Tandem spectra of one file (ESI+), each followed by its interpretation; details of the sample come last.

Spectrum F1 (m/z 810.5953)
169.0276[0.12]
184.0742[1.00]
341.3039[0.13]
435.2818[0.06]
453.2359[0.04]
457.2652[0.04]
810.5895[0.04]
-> PC 38:4, C46H84NO8P, [M+H]+; phosphatidylcholine by its class-specific fragments. Eluted at 506 s.
Peak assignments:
- 184.0742 C5H15NO4P+
- 341.3039 C21H41O3+

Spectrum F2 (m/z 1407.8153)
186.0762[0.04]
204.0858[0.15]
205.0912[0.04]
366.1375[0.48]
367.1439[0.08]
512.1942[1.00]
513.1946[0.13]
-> Ion formula C66H123N2O29+; adduct and structure open. Class: Sphingolipids. Eluted at 513 s.
Peak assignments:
- 186.0762 C8H12NO4+
- 366.1375 C24H18N2O2+•
- 367.1439 C24H19N2O2+

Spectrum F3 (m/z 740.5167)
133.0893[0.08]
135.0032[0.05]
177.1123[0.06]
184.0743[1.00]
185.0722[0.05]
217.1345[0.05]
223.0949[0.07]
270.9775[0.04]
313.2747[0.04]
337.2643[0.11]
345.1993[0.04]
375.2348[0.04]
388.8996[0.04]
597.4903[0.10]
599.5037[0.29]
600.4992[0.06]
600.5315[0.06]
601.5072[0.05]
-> Ion formula C41H75NO8P+; adduct and structure open. Class: Glycerophospholipids. Eluted at 561 s.
Peak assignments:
- 184.0743 C5H15NO4P+
- 313.2747 C19H37O3+
- 597.4903 C39H65O4+ loss of C2H10NO4P
- 599.5037 C39H67O4+ loss of C2H8NO4P
- 600.4992 C38H66NO4+ loss of C3H9O4P

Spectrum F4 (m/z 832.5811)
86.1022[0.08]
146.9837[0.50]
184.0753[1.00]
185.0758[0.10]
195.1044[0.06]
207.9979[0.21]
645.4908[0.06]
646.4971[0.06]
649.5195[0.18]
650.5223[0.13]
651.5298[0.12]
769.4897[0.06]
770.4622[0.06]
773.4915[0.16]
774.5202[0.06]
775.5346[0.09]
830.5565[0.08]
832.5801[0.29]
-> C48H83NO8P+; most likely C48H82NO8P as [M+H]+. No structure assigned. Class: Glycerophospholipids. Eluted at 565 s.
Peak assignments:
- 146.9837 C4H4O4P+
- 184.0753 C12H10NO+
- 646.4971 C39H69NO4P+ loss of C9H14O4
- 832.5801 precursor

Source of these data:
Species: Mus musculus
Mass spectrometer: maXis 4G
Run details: material: ileum; treatment: taurocholic acid gavage; extract: methanol-water (7:3)
Project: Bile acids gavage experiment
